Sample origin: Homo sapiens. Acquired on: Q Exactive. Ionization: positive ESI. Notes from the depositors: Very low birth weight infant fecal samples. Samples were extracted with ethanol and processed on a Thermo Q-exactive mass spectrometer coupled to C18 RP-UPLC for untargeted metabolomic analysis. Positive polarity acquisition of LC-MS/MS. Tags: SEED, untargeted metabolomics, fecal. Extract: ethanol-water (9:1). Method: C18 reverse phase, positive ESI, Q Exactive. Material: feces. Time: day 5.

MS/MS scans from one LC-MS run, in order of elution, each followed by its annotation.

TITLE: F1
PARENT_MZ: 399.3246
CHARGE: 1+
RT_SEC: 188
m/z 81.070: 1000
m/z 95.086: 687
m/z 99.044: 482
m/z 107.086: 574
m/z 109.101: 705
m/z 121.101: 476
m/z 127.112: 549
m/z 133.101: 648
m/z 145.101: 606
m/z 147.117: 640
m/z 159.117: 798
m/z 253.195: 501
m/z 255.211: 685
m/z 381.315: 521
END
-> Best ion formula, uncertain: C27H43O2+. (p = 0.80).
Peaks:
  81.070 = C6H9+
  95.086 = C7H11+
  99.044 = C5H7O2+
  107.086 = C8H11+
  109.101 = C8H13+
  121.101 = C9H13+
  127.112 = C8H15O+
  133.101 = C10H13+
  145.101 = C11H13+
  147.117 = C11H15+
  159.117 = C12H15+
  253.195 = C19H25+
  255.211 = C19H27+
  381.315 = C27H41O+ loss of H2O

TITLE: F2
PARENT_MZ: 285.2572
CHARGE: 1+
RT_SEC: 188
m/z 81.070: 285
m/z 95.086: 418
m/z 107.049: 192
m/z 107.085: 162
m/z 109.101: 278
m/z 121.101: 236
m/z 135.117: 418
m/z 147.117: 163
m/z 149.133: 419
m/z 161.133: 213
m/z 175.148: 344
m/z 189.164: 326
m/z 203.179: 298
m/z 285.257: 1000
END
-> The ion is C21H33+. Class: Steroids and steroid derivatives. (p = 1.00).
Peaks:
  81.070 = C6H9+
  95.086 = C7H11+
  107.085 = C8H11+
  109.101 = C8H13+
  121.101 = C9H13+
  135.117 = C10H15+
  147.117 = C11H15+
  149.133 = C11H17+
  161.133 = C12H17+
  175.148 = C13H19+
  189.164 = C14H21+ loss of C7H12
  203.179 = C15H23+ loss of C6H10
  285.257 = precursor
Ranked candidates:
  pregnanediol, CC(O)C1CCC2C3CCC4CC(O)CCC4(C)C3CCC12C as [M+H-2H2O]+ 45%
  5alpha-pregnene-3beta-ol, C=CC1CCC2C3CCC4CC(O)CCC4(C)C3CCC12C as [M+H-H2O]+ 4%
  none of these 51%

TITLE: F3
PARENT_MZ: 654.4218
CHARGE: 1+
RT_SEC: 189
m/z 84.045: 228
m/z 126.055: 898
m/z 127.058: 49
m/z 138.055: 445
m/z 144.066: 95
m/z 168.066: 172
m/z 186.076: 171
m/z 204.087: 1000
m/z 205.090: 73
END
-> The ion is C35H60NO10+. (p = 0.94).
Peaks:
  84.045 = C4H6NO+
  126.055 = C6H8NO2+
  138.055 = C7H8NO2+
  144.066 = C6H10NO3+
  168.066 = C8H10NO3+
  186.076 = C8H12NO4+
  204.087 = C8H14NO5+

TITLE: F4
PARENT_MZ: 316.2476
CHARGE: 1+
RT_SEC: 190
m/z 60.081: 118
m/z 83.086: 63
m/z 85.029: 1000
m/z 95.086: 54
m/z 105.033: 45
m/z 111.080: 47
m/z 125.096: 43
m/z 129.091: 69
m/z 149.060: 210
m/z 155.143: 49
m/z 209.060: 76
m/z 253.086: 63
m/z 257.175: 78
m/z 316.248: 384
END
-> Fragments are those of a acylcarnitine. Mass fits CAR 10:0, C17H33NO4, as [M+H]+.
Peaks:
  60.081 = C3H10N+
  83.086 = C6H11+
  85.029 = C4H5O2+
  95.086 = C7H11+
  105.033 = C7H5O+
  111.080 = C7H11O+
  125.096 = C8H13O+
  129.091 = C7H13O2+
  149.060 = C9H9O2+
  155.143 = C10H19O+
  257.175 = C14H25O4+ loss of C3H9N
  316.248 = precursor

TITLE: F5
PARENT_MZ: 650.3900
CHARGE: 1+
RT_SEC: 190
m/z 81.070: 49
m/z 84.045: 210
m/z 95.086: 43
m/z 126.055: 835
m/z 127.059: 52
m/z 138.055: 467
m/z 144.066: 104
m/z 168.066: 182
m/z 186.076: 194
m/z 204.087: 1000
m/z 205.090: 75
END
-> The ion is C35H56NO10+. (p = 0.94).
Peaks:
  81.070 = C6H9+
  84.045 = C4H6NO+
  95.086 = C7H11+
  126.055 = C6H8NO2+
  138.055 = C7H8NO2+
  144.066 = C6H10NO3+
  168.066 = C8H10NO3+
  186.076 = C8H12NO4+
  204.087 = C8H14NO5+

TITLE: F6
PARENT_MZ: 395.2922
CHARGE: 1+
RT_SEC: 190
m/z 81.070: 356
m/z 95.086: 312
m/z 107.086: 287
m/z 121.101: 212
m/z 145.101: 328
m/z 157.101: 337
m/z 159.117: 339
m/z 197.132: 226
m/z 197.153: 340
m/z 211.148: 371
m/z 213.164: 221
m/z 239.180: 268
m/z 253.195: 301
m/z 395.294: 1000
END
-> The ion is C27H39O2+. Class: Steroids and steroid derivatives. (p = 1.00).
Peaks:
  81.070 = C6H9+
  95.086 = C7H11+
  107.086 = C8H11+
  121.101 = C9H13+
  145.101 = C11H13+
  157.101 = C12H13+
  159.117 = C12H15+
  197.132 = C15H17+
  197.153 = C12H21O2+
  211.148 = C16H19+
  213.164 = C16H21+
  239.180 = C18H23+
  253.195 = C19H25+
  395.294 = precursor

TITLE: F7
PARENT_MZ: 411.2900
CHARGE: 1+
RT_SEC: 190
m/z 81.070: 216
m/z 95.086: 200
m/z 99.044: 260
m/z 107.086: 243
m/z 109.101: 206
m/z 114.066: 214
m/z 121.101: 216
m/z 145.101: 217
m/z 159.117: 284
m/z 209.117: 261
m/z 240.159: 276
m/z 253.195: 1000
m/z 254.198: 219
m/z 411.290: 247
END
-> The ion is C27H39O3+. Class: Steroids and steroid derivatives. (p = 1.00).
Peaks:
  81.070 = C6H9+
  95.086 = C7H11+
  99.044 = C5H7O2+
  107.086 = C8H11+
  109.101 = C8H13+
  121.101 = C9H13+
  145.101 = C11H13+
  159.117 = C12H15+
  209.117 = C12H17O3+
  253.195 = C19H25+
  411.290 = precursor

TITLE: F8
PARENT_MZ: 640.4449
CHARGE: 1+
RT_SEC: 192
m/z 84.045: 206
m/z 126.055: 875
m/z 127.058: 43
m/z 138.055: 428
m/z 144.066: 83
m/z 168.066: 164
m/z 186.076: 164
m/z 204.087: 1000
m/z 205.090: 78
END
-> The ion is C35H62NO9+. Class: Steroids and steroid derivatives. (p = 0.95).
Peaks:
  84.045 = C4H6NO+
  126.055 = C6H8NO2+
  138.055 = C7H8NO2+
  144.066 = C6H10NO3+
  168.066 = C8H10NO3+
  186.076 = C8H12NO4+
  204.087 = C8H14NO5+
